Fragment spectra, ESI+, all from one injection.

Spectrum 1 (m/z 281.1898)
95.086 [3] "C7H11+"; 99.081 [3] "C6H11O+"; 155.087 [2]; 157.103 [3]; 167.086 [2] "C13H11+"; 169.102 [4] "C13H13+"; 179.087 [2]; 181.102 [9] "C14H13+"
183.118 [5]; 185.097 [3] "C13H13O+"; 185.132 [2] "C14H17+"; 193.103 [2]; 195.118 [4] "C15H15+"; 197.095 [4] "C14H13O+"; 197.134 [6]; 199.110 [5]
207.117 [9] "C16H15+"; 208.884 [2]; 209.133 [6] "C16H17+"; 211.110 [3]; 221.134 [5]; 223.148 [2] "C17H19+"; 225.128 [5] "C16H17O+"; 235.146 [3]
237.165 [6] "C18H21+"; 253.885 [2]; 263.179 [19] "C20H23+"; 281.191 [100] "C20H25O+ precursor"
Interpretation: Composition C20H25O+; not identified further. Retention 10.1 min. CE 32.

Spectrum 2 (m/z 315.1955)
79.054 [5] "C6H7+"; 93.070 [6] "C7H9+"; 129.070 [8] "C10H9+"; 131.086 [6] "C10H11+"; 143.086 [11] "C11H11+"; 155.085 [8] "C12H11+"; 157.101 [12] "C12H13+"; 159.116 [5] "C12H15+"
169.101 [9] "C13H13+"; 171.116 [7] "C13H15+"; 181.101 [5] "C14H13+"; 183.116 [8] "C14H15+"; 185.097 [7] "C13H13O+"; 195.116 [10] "C15H15+"; 197.132 [10] "C15H17+"; 199.111 [12]
213.126 [8]; 221.136 [6]; 231.138 [5] "C15H19O2+"; 237.166 [6]; 239.143 [8] "C17H19O+"; 255.174 [6] "C18H23O+"; 257.155 [29] "C17H21O2+"; 261.160 [5]
279.174 [13] "C20H23O+"; 297.185 [50] "C20H25O2+"; 301.058 [14]; 315.196 [100] "C20H27O3+ precursor"
Interpretation: Composition C20H27O3+; not identified further. Retention 10.2 min. CE 32.

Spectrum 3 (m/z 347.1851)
109.065 [6] "C7H9O+"; 133.065 [7] "C9H9O+"; 145.068 [10]; 145.102 [8] "C11H13+"; 157.102 [12] "C12H13+"; 167.087 [8] "C13H11+"; 169.104 [6]; 171.080 [8] "C12H11O+"
173.096 [11] "C12H13O+"; 181.027 [7]; 185.097 [21] "C13H13O+"; 197.097 [9] "C14H13O+"; 199.112 [14] "C14H15O+"; 209.097 [14]; 213.095 [8]; 215.107 [20] "C14H15O2+"
227.105 [16]; 231.105 [10]; 233.129 [9]; 251.144 [8] "C18H19O+"; 265.154 [8]; 275.143 [13] "C20H19O+"; 283.169 [15] "C19H23O2+"; 293.155 [25]
311.165 [54] "C20H23O3+"; 329.176 [93] "C20H25O4+"; 347.187 [100] "C20H27O5+ precursor"
Interpretation: Composition C20H27O5+; not identified further. Retention 10.2 min. CE 32.

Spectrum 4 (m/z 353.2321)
79.054 [21] "C6H7+"; 81.070 [62] "C6H9+"; 93.070 [29] "C7H9+"; 95.086 [41] "C7H11+"; 99.080 [44] "C6H11O+"; 105.070 [21] "C8H9+"; 107.086 [21] "C8H11+"; 119.086 [23] "C9H11+"
121.101 [46] "C9H13+"; 131.086 [30] "C10H11+"; 133.101 [20] "C10H13+"; 145.102 [30] "C11H13+"; 147.117 [20] "C11H15+"; 157.101 [22] "C12H13+"; 159.118 [25] "C12H15+"; 171.117 [23] "C13H15+"
183.117 [17] "C14H15+"; 185.134 [17]; 187.113 [16]; 201.127 [17]; 205.121 [18]; 263.203 [38]; 273.185 [47] "C18H25O2+"; 281.191 [24]
289.212 [16]; 299.201 [100] "C20H27O2+"; 317.211 [72] "C20H29O3+"; 335.224 [24]
Interpretation: Composition C20H33O5+; not identified further. Retention 10.2 min. CE 32.

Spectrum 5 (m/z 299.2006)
81.070 [4] "C6H9+"; 93.070 [4] "C7H9+"; 95.086 [5] "C7H11+"; 105.070 [4] "C8H9+"; 107.085 [3] "C8H11+"; 117.070 [4] "C9H9+"; 119.086 [3] "C9H11+"; 129.070 [6] "C10H9+"
131.086 [6] "C10H11+"; 143.085 [9] "C11H11+"; 145.101 [6] "C11H13+"; 155.086 [3] "C12H11+"; 157.101 [7] "C12H13+"; 159.081 [3] "C11H11O+"; 159.117 [6] "C12H15+"; 169.101 [5] "C13H13+"
171.117 [11] "C13H15+"; 183.117 [7] "C14H15+"; 185.133 [7] "C14H17+"; 187.112 [4] "C13H15O+"; 197.133 [5] "C15H17+"; 199.111 [3] "C14H15O+"; 201.127 [9] "C14H17O+"; 253.200 [3]
263.180 [5] "C20H23+"; 271.208 [4]; 281.190 [15] "C20H25O+"; 299.200 [100] "C20H27O2+ precursor"
Interpretation: Composition C20H27O2+; not identified further. Retention 10.2 min. CE 32.

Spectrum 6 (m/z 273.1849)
95.086 [3] "C7H11+"; 105.070 [4] "C8H9+"; 117.070 [6] "C9H9+"; 119.086 [3] "C9H11+"; 129.070 [8] "C10H9+"; 131.086 [10] "C10H11+"; 143.086 [5] "C11H11+"; 145.102 [16] "C11H13+"
155.086 [10] "C12H11+"; 157.102 [13] "C12H13+"; 159.117 [9] "C12H15+"; 161.096 [4] "C11H13O+"; 171.117 [9] "C13H15+"; 173.096 [4] "C12H13O+"; 175.112 [11] "C12H15O+"; 181.101 [4]
183.117 [7] "C14H15+"; 199.113 [4] "C14H15O+"; 202.912 [6]; 211.147 [4]; 218.868 [6]; 220.883 [7]; 227.181 [4]; 237.165 [8] "C18H21+"
245.189 [6] "C17H25O+"; 255.174 [18] "C18H23O+"; 258.901 [9]; 273.184 [100] "C18H25O2+ precursor"
Interpretation: Composition C18H25O2+; not identified further. Retention 10.2 min. CE 32.

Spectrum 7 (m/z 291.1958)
81.070 [7] "C6H9+"; 93.070 [8] "C7H9+"; 95.085 [8] "C7H11+"; 105.069 [6] "C8H9+"; 107.085 [5] "C8H11+"; 119.085 [6] "C9H11+"; 121.101 [7] "C9H13+"; 131.085 [7] "C10H11+"
133.101 [7] "C10H13+"; 145.102 [13] "C11H13+"; 147.117 [6] "C11H15+"; 157.101 [8] "C12H13+"; 159.116 [8] "C12H15+"; 161.097 [7] "C11H13O+"; 163.112 [5] "C11H15O+"; 171.117 [6] "C13H15+"
175.112 [24] "C12H15O+"; 199.112 [5]; 208.882 [5]; 218.868 [26]; 219.873 [7]; 220.884 [13]; 227.181 [6]; 237.162 [8]
245.189 [16]; 255.172 [14]; 273.185 [100] "C18H25O2+"; 277.918 [5]
Interpretation: Composition C18H27O3+; not identified further. Retention 10.2 min. CE 32.

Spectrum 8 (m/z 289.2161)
67.054 [4] "C5H7+"; 79.054 [4] "C6H7+"; 81.070 [7] "C6H9+"; 84.960 [5]; 91.055 [6] "C7H7+"; 93.070 [7] "C7H9+"; 95.085 [7] "C7H11+"; 105.070 [14] "C8H9+"
107.086 [8] "C8H11+"; 109.101 [5] "C8H13+"; 119.085 [14] "C9H11+"; 121.101 [6] "C9H13+"; 131.086 [7] "C10H11+"; 133.102 [15] "C10H13+"; 135.117 [5] "C10H15+"; 145.101 [8] "C11H13+"
147.117 [11] "C11H15+"; 149.135 [4]; 159.118 [8] "C12H15+"; 161.132 [12]; 173.099 [4]; 173.133 [7] "C13H17+"; 201.055 [4]; 201.125 [4]
229.078 [4]; 242.929 [7]; 271.212 [6]; 289.217 [100] "C19H29O2+ precursor"
Interpretation: Composition C19H29O2+; not identified further. Retention 10.2 min. CE 32.

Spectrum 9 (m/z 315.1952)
81.070 [5] "C6H9+"; 93.070 [6] "C7H9+"; 129.070 [7] "C10H9+"; 131.086 [7] "C10H11+"; 143.086 [8] "C11H11+"; 145.102 [5] "C11H13+"; 155.086 [6] "C12H11+"; 157.101 [8] "C12H13+"
159.081 [5] "C11H11O+"; 169.102 [7] "C13H13+"; 171.117 [5] "C13H15+"; 173.097 [5] "C12H13O+"; 181.101 [5] "C14H13+"; 183.118 [5] "C14H15+"; 185.096 [7] "C13H13O+"; 195.116 [8] "C15H15+"
199.111 [8] "C14H15O+"; 201.128 [6] "C14H17O+"; 213.126 [9]; 217.123 [6] "C14H17O2+"; 221.132 [5] "C17H17+"; 231.139 [8] "C15H19O2+"; 239.143 [7] "C17H19O+"; 257.153 [16] "C17H21O2+"
279.174 [11] "C20H23O+"; 297.185 [40] "C20H25O2+"; 301.059 [9]; 315.195 [100] "C20H27O3+ precursor"
Interpretation: Composition C20H27O3+; not identified further. Retention 10.2 min. CE 32.

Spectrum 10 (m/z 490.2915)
95.060 [9] "C5H7N2+"; 110.071 [77] "C5H8N3+"; 122.071 [10] "C6H8N3+"; 129.102 [8] "C6H13N2O+"; 138.103 [13] "C7H12N3+"; 156.077 [100] "C6H10N3O2+"; 428.289 [22]; 472.285 [19]
490.290 [84] "C26H40N3O6+ precursor"
Interpretation: Composition C26H40N3O6+; not identified further. Retention 10.2 min. CE 32.
Chance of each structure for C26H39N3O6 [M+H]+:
- O=C(CCCCCCC1C(=O)C=CC1C=CC(O)CCCCCO)NC(Cc1cnc[nH]1)C(=O)O (in silico), p=13%
- CCCCCC(O)C=CC1C(=O)CC(=O)C1CCCCCCC(=O)NC(Cc1cnc[nH]1)C(=O)O (in silico), p=5%
- CCCCCC(O)C=CC1C2CC(OO2)C1CC=CCCCC(=O)NC(Cc1cnc[nH]1)C(=O)O (in silico), p=3%
- something else, p=79%

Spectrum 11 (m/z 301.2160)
67.055 [5] "C5H7+"; 95.087 [6] "C7H11+"; 105.070 [6] "C8H9+"; 117.070 [5] "C9H9+"; 131.086 [13] "C10H11+"; 143.086 [6] "C11H11+"; 145.102 [15] "C11H13+"; 159.118 [8] "C12H15+"
171.118 [7] "C13H15+"; 173.134 [8] "C13H17+"; 175.047 [9]; 183.116 [5] "C14H15+"; 185.133 [5] "C14H17+"; 187.147 [5]; 193.056 [5]; 198.856 [5]
199.148 [5] "C15H19+"; 200.235 [5]; 253.869 [5]; 254.844 [11]; 269.107 [14]; 272.857 [10]; 283.204 [12]; 286.934 [5]
287.858 [7]; 301.216 [100] "C20H29O2+ precursor"
Interpretation: Composition C20H29O2+; not identified further. Retention 10.2 min. CE 32.

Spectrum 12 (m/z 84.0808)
53.003 [1]; 55.055 [5] "C4H7+"; 55.957 [1]; 56.050 [27] "C3H6N+"; 56.965 [5]; 67.055 [1] "C5H7+"; 69.058 [1]; 71.952 [20]
78.977 [1]; 82.065 [1]; 84.081 [100] "C5H10N+ precursor"
Interpretation: Composition C5H10N+; not identified further. Retention 10.2 min. CE 32.
Chance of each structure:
- Prolinol, OCC1CCCN1 as [M+H-H2O]+, p=18%
- piperidin-3-ol, OC1CCCNC1 as [M+H-H2O]+, p=10%
- Tetrahydropyridine, C1=CNCCC1 as [M+H]+, p=5%
- something else, p=67%

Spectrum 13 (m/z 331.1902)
85.064 [6] "C5H9O+"; 117.070 [10] "C9H9+"; 129.070 [10] "C10H9+"; 131.086 [6] "C10H11+"; 143.086 [8] "C11H11+"; 155.086 [7] "C12H11+"; 157.101 [8] "C12H13+"; 159.081 [18] "C11H11O+"
169.101 [9] "C13H13+"; 171.080 [11] "C12H11O+"; 173.097 [8] "C12H13O+"; 185.096 [8] "C13H13O+"; 187.111 [10]; 195.118 [8] "C15H15+"; 199.111 [9] "C14H15O+"; 211.112 [7] "C15H15O+"
215.105 [7]; 217.124 [9]; 219.117 [10] "C17H15+"; 229.122 [7] "C15H17O2+"; 237.127 [16] "C17H17O+"; 253.157 [7]; 255.138 [8] "C17H19O2+"; 271.107 [7]
271.172 [7]; 277.159 [10] "C20H21O+"; 295.170 [21] "C20H23O2+"; 313.180 [100] "C20H25O3+"
Interpretation: Composition C20H27O4+; not identified further. Retention 10.3 min. CE 32.

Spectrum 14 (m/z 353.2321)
79.054 [17] "C6H7+"; 81.070 [36] "C6H9+"; 91.055 [15] "C7H7+"; 93.070 [33] "C7H9+"; 95.086 [32] "C7H11+"; 105.070 [22] "C8H9+"; 107.086 [27] "C8H11+"; 117.070 [16] "C9H9+"
119.086 [20] "C9H11+"; 121.101 [53] "C9H13+"; 131.086 [16] "C10H11+"; 133.102 [20] "C10H13+"; 135.117 [17] "C10H15+"; 145.101 [32] "C11H13+"; 147.116 [23] "C11H15+"; 157.102 [16]
159.117 [27] "C12H15+"; 171.117 [21] "C13H15+"; 173.133 [16] "C13H17+"; 175.112 [15] "C12H15O+"; 201.127 [17]; 263.202 [33] "C17H27O2+"; 273.186 [36] "C18H25O2+"; 281.190 [18] "C20H25O+"
289.218 [19]; 299.200 [100] "C20H27O2+"; 317.211 [61] "C20H29O3+"; 335.221 [20] "C20H31O4+"
Interpretation: Composition C20H33O5+; not identified further. Retention 10.3 min. CE 32.

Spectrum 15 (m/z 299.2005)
81.070 [5] "C6H9+"; 91.054 [3] "C7H7+"; 93.070 [5] "C7H9+"; 95.086 [4] "C7H11+"; 105.070 [4] "C8H9+"; 107.086 [3] "C8H11+"; 117.070 [4] "C9H9+"; 119.086 [3] "C9H11+"
129.069 [6] "C10H9+"; 131.086 [5] "C10H11+"; 143.086 [10] "C11H11+"; 145.065 [3] "C10H9O+"; 145.101 [7] "C11H13+"; 155.086 [4] "C12H11+"; 157.101 [9] "C12H13+"; 159.117 [6] "C12H15+"
169.102 [5] "C13H13+"; 171.116 [12] "C13H15+"; 183.117 [8] "C14H15+"; 185.133 [7] "C14H17+"; 187.112 [4] "C13H15O+"; 197.132 [4] "C15H17+"; 201.127 [10] "C14H17O+"; 253.197 [4]
263.181 [5] "C20H23+"; 271.206 [5] "C19H27O+"; 281.190 [15] "C20H25O+"; 299.201 [100] "C20H27O2+ precursor"
Interpretation: Composition C20H27O2+; not identified further. Retention 10.3 min. CE 32.

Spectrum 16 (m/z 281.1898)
81.070 [3] "C6H9+"; 85.064 [2] "C5H9O+"; 95.085 [2] "C7H11+"; 99.080 [3] "C6H11O+"; 155.086 [3] "C12H11+"; 167.083 [2]; 169.101 [6] "C13H13+"; 171.119 [3]
181.101 [7] "C14H13+"; 183.117 [7] "C14H15+"; 193.102 [3] "C15H13+"; 195.117 [6] "C15H15+"; 197.096 [4] "C14H13O+"; 197.133 [8] "C15H17+"; 199.111 [4] "C14H15O+"; 207.118 [8] "C16H15+"
208.884 [3]; 221.131 [10]; 223.149 [11]; 225.128 [4] "C16H17O+"; 235.151 [3]; 237.165 [5] "C18H21+"; 248.968 [2]; 253.881 [3]
263.179 [20] "C20H23+"; 266.923 [2]; 267.076 [3]; 281.190 [100] "C20H25O+ precursor"
Interpretation: Composition C20H25O+; not identified further. Retention 10.3 min. CE 32.

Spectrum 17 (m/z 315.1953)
81.070 [5] "C6H9+"; 105.070 [5] "C8H9+"; 129.070 [6] "C10H9+"; 131.086 [7] "C10H11+"; 133.065 [5] "C9H9O+"; 143.086 [5] "C11H11+"; 145.065 [6] "C10H9O+"; 145.102 [6] "C11H13+"
155.086 [5] "C12H11+"; 157.101 [6] "C12H13+"; 159.081 [5] "C11H11O+"; 159.117 [5] "C12H15+"; 169.101 [5] "C13H13+"; 171.080 [5] "C12H11O+"; 171.117 [6] "C13H15+"; 173.096 [4] "C12H13O+"
181.101 [5] "C14H13+"; 183.117 [5] "C14H15+"; 185.096 [6] "C13H13O+"; 187.111 [4] "C13H15O+"; 195.117 [6] "C15H15+"; 199.112 [5] "C14H15O+"; 201.127 [6] "C14H17O+"; 213.128 [8] "C15H17O+"
231.139 [12] "C15H19O2+"; 279.173 [7]; 297.185 [20] "C20H25O2+"; 315.195 [100] "C20H27O3+ precursor"
Interpretation: Composition C20H27O3+; not identified further. Retention 10.3 min. CE 32.

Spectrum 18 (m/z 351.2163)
69.070 [10] "C5H9+"; 81.070 [35] "C6H9+"; 99.081 [29] "C6H11O+"; 121.066 [9] "C8H9O+"; 129.071 [9] "C10H9+"; 133.065 [11] "C9H9O+"; 145.102 [10] "C11H13+"; 157.102 [10] "C12H13+"
159.118 [9] "C12H15+"; 167.087 [10]; 185.097 [21] "C13H13O+"; 195.116 [9]; 199.111 [19]; 201.127 [10] "C14H17O+"; 202.874 [13]; 203.107 [11] "C13H15O2+"
213.129 [12]; 217.122 [27] "C14H17O2+"; 218.870 [16]; 220.886 [9]; 231.139 [13] "C15H19O2+"; 279.178 [16]; 297.185 [43] "C20H25O2+"; 315.195 [100] "C20H27O3+"
322.945 [13]; 333.207 [58] "C20H29O4+"; 336.932 [9]; 351.220 [41] "C20H31O5+ precursor"
Interpretation: Ion C20H31O5+, likely [M+H]+ of C20H30O5; structure open. Retention 10.3 min. CE 32.
Chance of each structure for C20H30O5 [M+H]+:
- 19-hydroxy-PGB2, CC(O)CCCC(O)C=CC1=C(CC=CCCCC(=O)O)C(=O)CC1, p=12%
- something else, p=88%

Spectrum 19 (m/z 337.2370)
67.055 [23] "C5H7+"; 69.070 [48] "C5H9+"; 81.070 [61] "C6H9+"; 93.070 [38] "C7H9+"; 95.086 [36] "C7H11+"; 99.080 [25] "C6H11O+"; 105.070 [27] "C8H9+"; 107.086 [32] "C8H11+"
111.080 [23] "C7H11O+"; 121.101 [27] "C9H13+"; 125.097 [31] "C8H13O+"; 131.085 [29] "C10H11+"; 133.101 [24] "C10H13+"; 145.102 [36] "C11H13+"; 159.118 [23] "C12H15+"; 171.118 [28]
202.876 [38]; 207.140 [30]; 208.884 [34]; 218.868 [93]; 220.885 [35]; 247.169 [26] "C16H23O2+"; 258.865 [30]; 283.206 [25] "C20H27O+"
301.216 [99] "C20H29O2+"; 308.900 [25]; 319.227 [100] "C20H31O3+"; 322.922 [43]
Interpretation: Composition C20H33O4+; not identified further. Retention 10.3 min. CE 32.

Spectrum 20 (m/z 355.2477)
67.054 [21] "C5H7+"; 69.070 [29] "C5H9+"; 79.054 [17] "C6H7+"; 81.070 [48] "C6H9+"; 91.055 [28] "C7H7+"; 93.070 [25] "C7H9+"; 95.085 [49] "C7H11+"; 99.081 [27] "C6H11O+"
105.070 [34] "C8H9+"; 107.085 [41] "C8H11+"; 109.101 [17] "C8H13+"; 111.081 [23] "C7H11O+"; 119.086 [25] "C9H11+"; 121.102 [17] "C9H13+"; 131.086 [33] "C10H11+"; 133.102 [28] "C10H13+"
145.101 [34] "C11H13+"; 147.117 [24] "C11H15+"; 159.118 [29]; 161.132 [17] "C12H17+"; 171.116 [18] "C13H15+"; 235.171 [17]; 247.170 [81]; 261.185 [25] "C17H25O2+"
275.200 [43] "C18H27O2+"; 283.208 [21]; 301.217 [100] "C20H29O2+"; 319.227 [60] "C20H31O3+"
Interpretation: Composition C20H35O5+; not identified further. Retention 10.3 min. CE 32.
Chance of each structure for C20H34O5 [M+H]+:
- CC1CCC2(CO)C(C(=O)O)=CCCC2C1(C)CCC(CO)CCO, p=6%
- dinoprost, CCCCCC(O)C=CC1C(O)CC(O)C1CC=CCCCC(=O)O, p=5%
- something else, p=89%

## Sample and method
Organism or sample type: Homo sapiens
Instrument: Thermo Q Exactive HF-X Orbitrap
Material: seminal plasma
Clinical group: low semen quality
Birth outcome: Live birth
This injection: seminal quality: LSQ
Study: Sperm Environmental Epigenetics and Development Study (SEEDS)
